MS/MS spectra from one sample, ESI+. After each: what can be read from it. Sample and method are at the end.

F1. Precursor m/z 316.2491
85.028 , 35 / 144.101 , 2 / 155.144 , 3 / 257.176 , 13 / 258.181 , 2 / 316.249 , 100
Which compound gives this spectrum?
acylcarnitine; CAR 10:0; C17H33NO4; [M+H]+. Retention 5.5 min.

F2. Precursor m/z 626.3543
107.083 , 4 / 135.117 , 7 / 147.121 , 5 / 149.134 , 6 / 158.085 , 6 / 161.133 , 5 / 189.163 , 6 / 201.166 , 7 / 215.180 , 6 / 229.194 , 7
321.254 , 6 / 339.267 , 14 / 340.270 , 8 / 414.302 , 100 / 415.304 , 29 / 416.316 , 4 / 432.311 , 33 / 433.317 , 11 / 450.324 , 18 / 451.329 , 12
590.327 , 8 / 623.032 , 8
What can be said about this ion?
Ion C32H52NO11+, likely [M+H]+ of C32H51NO11; structure open. (p = 0.94). Retention 5.5 min.
Candidates for C32H51NO11 [M+H]+, with the chance of each: Glycochenodeoxycholic acid 3-glucuronide, CC(CCC(=O)NCC(=O)O)C1CCC2C3C(O)CC4CC(OC5OC(C(=O)O)C(O)C(O)C5O)CCC4(C)C3CCC12C, p=0.14 | CC(CCC(=O)NCC(=O)O)C1CCC2C3CCC4CC(OC5OC(C(=O)O)C(O)C(O)C5O)CCC4(C)C3CC(O)C12C (in silico), p=0.08 | not listed, p=0.78

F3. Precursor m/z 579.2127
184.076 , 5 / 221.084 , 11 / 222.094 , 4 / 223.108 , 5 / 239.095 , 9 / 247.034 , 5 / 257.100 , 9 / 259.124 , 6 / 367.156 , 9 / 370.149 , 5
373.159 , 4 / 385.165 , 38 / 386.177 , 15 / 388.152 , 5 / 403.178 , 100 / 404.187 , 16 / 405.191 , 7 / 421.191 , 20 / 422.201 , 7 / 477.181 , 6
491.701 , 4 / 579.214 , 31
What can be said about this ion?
Formula C32H32F2N2O4S ([M+H]+), rings plus double bonds: 17. No structure assigned. Retention 5.5 min.

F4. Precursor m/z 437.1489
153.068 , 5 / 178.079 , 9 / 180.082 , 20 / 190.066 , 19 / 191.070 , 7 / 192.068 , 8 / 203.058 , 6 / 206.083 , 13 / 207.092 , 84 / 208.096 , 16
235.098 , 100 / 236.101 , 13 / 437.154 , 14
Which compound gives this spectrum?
[M+H]+, C22H21ClN6O2, c1(C(=O)O)c(Cl)nc(CCCC)n1Cc1ccc(-c2ccccc2-c2nn[nH]n2)cc1, Losartan carboxylic acid [level 2]. Retention 5.8 min.

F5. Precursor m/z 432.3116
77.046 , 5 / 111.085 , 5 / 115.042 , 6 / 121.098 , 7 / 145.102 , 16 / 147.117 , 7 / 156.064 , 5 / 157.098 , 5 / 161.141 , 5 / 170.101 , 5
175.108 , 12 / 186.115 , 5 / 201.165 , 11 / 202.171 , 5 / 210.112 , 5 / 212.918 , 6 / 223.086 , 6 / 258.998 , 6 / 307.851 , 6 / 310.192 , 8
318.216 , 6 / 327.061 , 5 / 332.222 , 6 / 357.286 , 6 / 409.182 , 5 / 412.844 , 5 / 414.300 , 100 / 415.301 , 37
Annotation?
The ion is C26H42NO4+. (p = 1.00). Retention 6.1 min.

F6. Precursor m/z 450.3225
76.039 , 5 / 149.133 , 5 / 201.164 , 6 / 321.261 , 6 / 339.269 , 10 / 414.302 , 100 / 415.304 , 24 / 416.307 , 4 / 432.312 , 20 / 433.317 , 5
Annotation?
Fragment formulas: 432.312 C26H42NO4+, 414.302 C26H40NO3+. Neutral formula C26H43NO5 ([M+H]+); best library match Glycoursodeoxycholic acid, SMILES CC(CCC(=O)NCC(=O)O)C1CCC2C3C(O)CC4CC(O)CCC4(C)C3CCC12C. Retention 6.1 min.

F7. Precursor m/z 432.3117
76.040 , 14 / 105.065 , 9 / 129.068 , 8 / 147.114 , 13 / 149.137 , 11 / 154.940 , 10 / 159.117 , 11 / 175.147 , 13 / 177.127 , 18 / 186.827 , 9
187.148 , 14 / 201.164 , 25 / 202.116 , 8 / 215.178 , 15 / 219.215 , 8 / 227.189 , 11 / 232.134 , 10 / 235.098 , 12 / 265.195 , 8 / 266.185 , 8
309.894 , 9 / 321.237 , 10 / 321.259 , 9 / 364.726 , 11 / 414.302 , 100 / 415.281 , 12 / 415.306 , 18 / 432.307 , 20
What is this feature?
Peaks explained: 414.302 C26H40NO3+, 201.164 C15H21+, 187.148 C14H19+, 177.127 C12H17O+. The ion is C26H42NO4+. (p = 0.99). Retention 6.1 min.

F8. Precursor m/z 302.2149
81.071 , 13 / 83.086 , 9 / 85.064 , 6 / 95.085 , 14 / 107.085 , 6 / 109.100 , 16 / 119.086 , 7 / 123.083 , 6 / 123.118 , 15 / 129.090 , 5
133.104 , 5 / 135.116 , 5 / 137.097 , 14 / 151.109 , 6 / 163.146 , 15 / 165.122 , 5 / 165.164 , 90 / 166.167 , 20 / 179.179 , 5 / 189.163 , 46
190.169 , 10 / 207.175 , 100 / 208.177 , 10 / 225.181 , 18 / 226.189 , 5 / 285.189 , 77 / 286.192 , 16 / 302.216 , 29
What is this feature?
The ion is C16H32NO2S+. (p = 0.97). Retention 6.2 min.

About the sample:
Sample origin: Homo sapiens
Acquired on: maXis 4G
Preparation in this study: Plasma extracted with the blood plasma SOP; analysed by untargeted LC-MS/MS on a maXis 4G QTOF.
Material: blood plasma
Clinical group: healthy
Project: Nobel twin study blood plasma
Keywords: blood, serum, twins, NAFLD, Cirrhosis
